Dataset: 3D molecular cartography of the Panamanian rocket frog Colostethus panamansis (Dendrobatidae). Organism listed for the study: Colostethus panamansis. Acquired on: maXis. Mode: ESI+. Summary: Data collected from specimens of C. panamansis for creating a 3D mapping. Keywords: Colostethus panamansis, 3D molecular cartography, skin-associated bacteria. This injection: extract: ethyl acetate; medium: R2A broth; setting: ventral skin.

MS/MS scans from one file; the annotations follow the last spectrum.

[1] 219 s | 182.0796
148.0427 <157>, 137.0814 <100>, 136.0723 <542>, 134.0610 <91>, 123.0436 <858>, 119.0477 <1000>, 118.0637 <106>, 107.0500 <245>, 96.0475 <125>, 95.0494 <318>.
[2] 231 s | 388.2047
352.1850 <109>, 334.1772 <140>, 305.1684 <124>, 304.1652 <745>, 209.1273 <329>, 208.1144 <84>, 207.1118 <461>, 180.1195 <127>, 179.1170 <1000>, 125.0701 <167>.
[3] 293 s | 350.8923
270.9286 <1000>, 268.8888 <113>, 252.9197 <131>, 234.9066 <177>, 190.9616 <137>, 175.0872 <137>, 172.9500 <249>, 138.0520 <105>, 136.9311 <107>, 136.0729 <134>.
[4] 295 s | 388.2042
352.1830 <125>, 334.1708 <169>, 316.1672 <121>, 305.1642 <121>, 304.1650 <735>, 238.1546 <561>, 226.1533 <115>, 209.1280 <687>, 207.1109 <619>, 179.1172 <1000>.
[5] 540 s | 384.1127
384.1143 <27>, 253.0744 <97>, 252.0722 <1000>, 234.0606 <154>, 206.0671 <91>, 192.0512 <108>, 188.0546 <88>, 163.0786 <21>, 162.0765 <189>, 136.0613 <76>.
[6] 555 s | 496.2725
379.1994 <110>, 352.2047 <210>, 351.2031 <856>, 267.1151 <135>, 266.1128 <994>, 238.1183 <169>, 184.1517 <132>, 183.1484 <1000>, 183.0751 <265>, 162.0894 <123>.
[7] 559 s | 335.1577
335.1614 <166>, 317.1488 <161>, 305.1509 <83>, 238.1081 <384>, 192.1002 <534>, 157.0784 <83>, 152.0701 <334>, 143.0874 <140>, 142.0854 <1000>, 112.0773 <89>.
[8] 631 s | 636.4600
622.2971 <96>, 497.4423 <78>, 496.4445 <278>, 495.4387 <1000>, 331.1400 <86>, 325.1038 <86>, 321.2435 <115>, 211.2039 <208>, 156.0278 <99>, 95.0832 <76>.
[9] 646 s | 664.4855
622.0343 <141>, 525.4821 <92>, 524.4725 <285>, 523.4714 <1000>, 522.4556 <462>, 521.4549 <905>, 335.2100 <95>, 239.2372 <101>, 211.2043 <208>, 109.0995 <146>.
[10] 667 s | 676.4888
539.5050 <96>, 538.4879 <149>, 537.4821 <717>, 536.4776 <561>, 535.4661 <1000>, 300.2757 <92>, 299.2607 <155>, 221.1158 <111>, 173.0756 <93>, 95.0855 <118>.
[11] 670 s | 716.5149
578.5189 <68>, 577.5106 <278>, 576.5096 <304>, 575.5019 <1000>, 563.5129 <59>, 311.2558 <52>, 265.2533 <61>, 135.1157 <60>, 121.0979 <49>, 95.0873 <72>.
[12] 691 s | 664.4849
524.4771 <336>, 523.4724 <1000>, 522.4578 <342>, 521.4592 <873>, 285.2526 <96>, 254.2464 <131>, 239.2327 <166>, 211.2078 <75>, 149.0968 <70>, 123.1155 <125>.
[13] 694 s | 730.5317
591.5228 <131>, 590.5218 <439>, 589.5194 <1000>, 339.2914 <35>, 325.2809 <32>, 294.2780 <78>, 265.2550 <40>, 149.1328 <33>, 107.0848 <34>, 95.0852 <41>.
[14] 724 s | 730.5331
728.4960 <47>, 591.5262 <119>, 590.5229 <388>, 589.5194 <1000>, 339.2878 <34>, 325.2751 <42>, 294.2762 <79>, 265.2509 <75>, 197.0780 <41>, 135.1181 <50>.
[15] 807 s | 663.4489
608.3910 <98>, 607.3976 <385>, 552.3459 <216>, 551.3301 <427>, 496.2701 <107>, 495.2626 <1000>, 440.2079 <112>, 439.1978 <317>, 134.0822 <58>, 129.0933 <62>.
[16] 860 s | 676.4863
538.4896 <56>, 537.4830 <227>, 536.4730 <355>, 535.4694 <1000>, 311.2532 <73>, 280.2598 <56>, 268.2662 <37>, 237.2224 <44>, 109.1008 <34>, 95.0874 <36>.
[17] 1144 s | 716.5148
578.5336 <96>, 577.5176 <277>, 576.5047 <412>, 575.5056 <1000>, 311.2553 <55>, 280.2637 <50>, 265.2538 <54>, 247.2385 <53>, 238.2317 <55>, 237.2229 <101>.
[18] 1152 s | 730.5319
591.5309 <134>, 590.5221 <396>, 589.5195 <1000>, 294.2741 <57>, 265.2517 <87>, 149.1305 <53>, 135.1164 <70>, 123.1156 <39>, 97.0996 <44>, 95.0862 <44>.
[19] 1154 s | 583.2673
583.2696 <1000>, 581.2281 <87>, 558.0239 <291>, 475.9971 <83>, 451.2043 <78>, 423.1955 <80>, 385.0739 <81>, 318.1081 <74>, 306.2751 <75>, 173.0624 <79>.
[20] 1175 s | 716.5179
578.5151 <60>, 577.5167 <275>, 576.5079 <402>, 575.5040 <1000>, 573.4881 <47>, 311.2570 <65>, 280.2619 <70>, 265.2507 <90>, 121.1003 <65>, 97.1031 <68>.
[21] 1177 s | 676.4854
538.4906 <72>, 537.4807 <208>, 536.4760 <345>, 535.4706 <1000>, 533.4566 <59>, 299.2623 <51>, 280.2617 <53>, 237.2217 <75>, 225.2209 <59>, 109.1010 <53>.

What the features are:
1 (182.0796): [M+H]+ of C9H11NO3: Tyrosine, NC(Cc1ccc(O)cc1)C(=O)O.
Chance of each structure for C9H11NO3 [M+H]+: Tyrosine, NC(Cc1ccc(O)cc1)C(=O)O, p=94%; none of these, p=6%
Peak formulas, by exact mass: m/z 134.0610 C8H8NO+ (loss of CH4O2); m/z 123.0436 C7H7O2+ (loss of C2H5NO); m/z 119.0477 C8H7O+ (loss of CH5NO2); m/z 118.0637 C8H8N+ (loss of CH2O2 + H2O); m/z 107.0500 C7H7O+ hydroxybenzyl; m/z 95.0494 C6H7O+ from *c1ccc(O)cc1
2 (388.2047): C21H27FN3O3+ fits the precursor and fragments; [M+H]+ of C21H26FN3O3. Structure not assigned.
Peak formulas, by exact mass: m/z 352.1850 C21H23FN3O+ (loss of 2 H2O); m/z 304.1652 C16H22N3O3+ (loss of C5H5F); m/z 125.0701 C6H9N2O+
3 (350.8923): No annotation.
4 (388.2042): C21H27FN3O3+ fits the precursor and fragments; [M+H]+ of C21H26FN3O3. Structure not assigned.
Peak formulas, by exact mass: m/z 352.1830 C21H23FN3O+ (loss of 2 H2O); m/z 334.1708 C21H21FN3+ (loss of 3 H2O); m/z 304.1650 C16H22N3O3+ (loss of C5H5F); m/z 226.1533 C11H20N3O2+ (loss of C10H7FO); m/z 207.1109 C11H15N2O2+ (loss of C10H12FNO)
5 (384.1127): [M+H]+ of S-N6-succinyladenosine (C14H17N5O8); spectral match. O=C(O)CC(Nc1ncnc2c1ncn2C1OC(CO)C(O)C1O)C(=O)O.
Peak formulas, by exact mass: m/z 384.1143 precursor; m/z 252.0722 C9H10N5O4+ from *n1cnc2c(NC(CC(=O)O)C(=O)O)ncnc21
6 (496.2725): C23H38N5O7+; most likely C23H37N5O7 as [M+H]+. No structure assigned.
Chance of each structure for C23H37N5O7 [M+H]+: CCC(C)C(NC(=O)C1CCCN1C(=O)CNC(=O)C1CCC(=O)N1)C(=O)NC(C(=O)O)C(C)C (in silico), p=15%; CC(C)CC(NC(=O)C1CCCN1C(=O)CNC(=O)C1CCC(=O)N1)C(=O)NC(C(=O)O)C(C)C (in silico), p=4%; none of these, p=81%
Peak formulas, by exact mass: m/z 379.1994 C18H27N4O5+ (loss of C5H11NO2); m/z 266.1128 C12H16N3O4+; m/z 238.1183 C11H16N3O3+; m/z 183.1484 C10H19N2O+
7 (335.1577): C17H23N2O5+; most likely C17H22N2O5 as [M+H]+. No structure assigned. Confidence 0.91.
Peak formulas, by exact mass: m/z 335.1614 precursor; m/z 317.1488 C17H21N2O4+ (loss of H2O); m/z 305.1509 C16H21N2O4+ (loss of CH2O); m/z 238.1081 C12H16NO4+ (loss of C5H7NO); m/z 192.1002 C11H14NO2+ (loss of C6H9NO3); m/z 152.0701 C8H10NO2+ (loss of C9H13NO3); m/z 142.0854 C7H12NO2+ (loss of C10H11NO3); m/z 112.0773 C6H10NO+
8 (636.4600): Level 3: PE 28:0 | C33H66NO8P | [M+H]+. Only the total of carbons and double bonds is known.
Peak formulas, by exact mass: m/z 495.4387 C31H59O4+ (loss of C2H8NO4P); m/z 321.2435 C20H33O3+; m/z 211.2039 C14H27O+; m/z 156.0278 C6H6NO4+
9 (664.4855): Ion formula C35H71NO8P+; adduct and structure open. Confidence 0.97.
Peak formulas, by exact mass: m/z 523.4714 C33H63O4+ (loss of C2H8NO4P); m/z 521.4549 C33H61O4+ (loss of C2H10NO4P); m/z 239.2372 C16H31O+; m/z 211.2043 C14H27O+; m/z 109.0995 C8H13+
10 (676.4888): phosphatidylethanolamine; PE 31:1; C36H70NO8P; [M+H]+.
Peak formulas, by exact mass: m/z 539.5050 C34H67O4+ (loss of C2H4NO4P); m/z 536.4776 C30H67NO4P+ (loss of C6H4O4); m/z 221.1158 C13H17O3+; m/z 95.0855 C7H11+
11 (716.5149): C39H75NO8P+; most likely C39H74NO8P as [M+H]+. No structure assigned.
Peak formulas, by exact mass: m/z 576.5096 C33H71NO4P+ (loss of C6H4O4); m/z 575.5019 C37H67O4+ (loss of C2H8NO4P); m/z 563.5129 C33H72O4P+ (loss of C6H3NO4); m/z 311.2558 C19H35O3+; m/z 265.2533 C18H33O+; m/z 135.1157 C10H15+; m/z 95.0873 C7H11+
12 (664.4849): C35H71NO8P+; most likely C35H70NO8P as [M+H]+. No structure assigned. Class: Glycerophospholipids.
Peak formulas, by exact mass: m/z 523.4724 C33H63O4+ (loss of C2H8NO4P); m/z 521.4592 C33H61O4+ (loss of C2H10NO4P); m/z 254.2464 C16H32NO+; m/z 211.2078 C14H27O+; m/z 149.0968 C10H13O+; m/z 123.1155 C9H15+
13 (730.5317): C40H77NO8P+; most likely C40H76NO8P as [M+H]+. No structure assigned.
Peak formulas, by exact mass: m/z 589.5194 C38H69O4+ (loss of C2H8NO4P); m/z 294.2780 C19H36NO+; m/z 265.2550 C18H33O+; m/z 95.0852 C7H11+
14 (730.5331): C40H77NO8P+; most likely C40H76NO8P as [M+H]+. No structure assigned.
Peak formulas, by exact mass: m/z 589.5194 C38H69O4+ (loss of C2H8NO4P); m/z 325.2751 C20H37O3+; m/z 294.2762 C19H36NO+; m/z 265.2509 C18H33O+; m/z 135.1181 C10H15+
15 (663.4489): Ion formula C42H64O4P+; adduct and structure open. Confidence 0.93.
Peak formulas, by exact mass: m/z 607.3976 C38H56O4P+ (loss of C4H8); m/z 551.3301 C34H48O4P+ (loss of C8H16); m/z 495.2626 C30H40O4P+ (loss of C12H24)
16 (676.4863): Ion formula C36H71NO8P+; adduct and structure open.
Peak formulas, by exact mass: m/z 535.4694 C34H63O4+ (loss of C2H8NO4P); m/z 237.2224 C16H29O+
17 (716.5148): Ion formula C39H75NO8P+; adduct and structure open. Confidence 1.00.
Peak formulas, by exact mass: m/z 575.5056 C37H67O4+ (loss of C2H8NO4P); m/z 311.2553 C19H35O3+; m/z 280.2637 C18H34NO+; m/z 265.2538 C18H33O+; m/z 237.2229 C16H29O+
18 (730.5319): C40H77NO8P+; most likely C40H76NO8P as [M+H]+. No structure assigned.
Peak formulas, by exact mass: m/z 589.5195 C38H69O4+ (loss of C2H8NO4P); m/z 265.2517 C18H33O+; m/z 135.1164 C10H15+; m/z 97.0996 C7H13+; m/z 95.0862 C7H11+
19 (583.2673): Unassigned.
20 (716.5179): C39H75NO8P+; most likely C39H74NO8P as [M+H]+. No structure assigned. Confidence 0.94.
Peak formulas, by exact mass: m/z 575.5040 C37H67O4+ (loss of C2H8NO4P); m/z 573.4881 C37H65O4+ (loss of C2H10NO4P); m/z 311.2570 C19H35O3+; m/z 280.2619 C18H34NO+; m/z 265.2507 C18H33O+; m/z 121.1003 C9H13+
21 (676.4854): C36H71NO8P+; most likely C36H70NO8P as [M+H]+. No structure assigned. Confidence 0.96.
Peak formulas, by exact mass: m/z 535.4706 C34H63O4+ (loss of C2H8NO4P); m/z 533.4566 C34H61O4+ (loss of C2H10NO4P); m/z 280.2617 C18H34NO+; m/z 237.2217 C16H29O+; m/z 225.2209 C15H29O+; m/z 109.1010 C8H13+
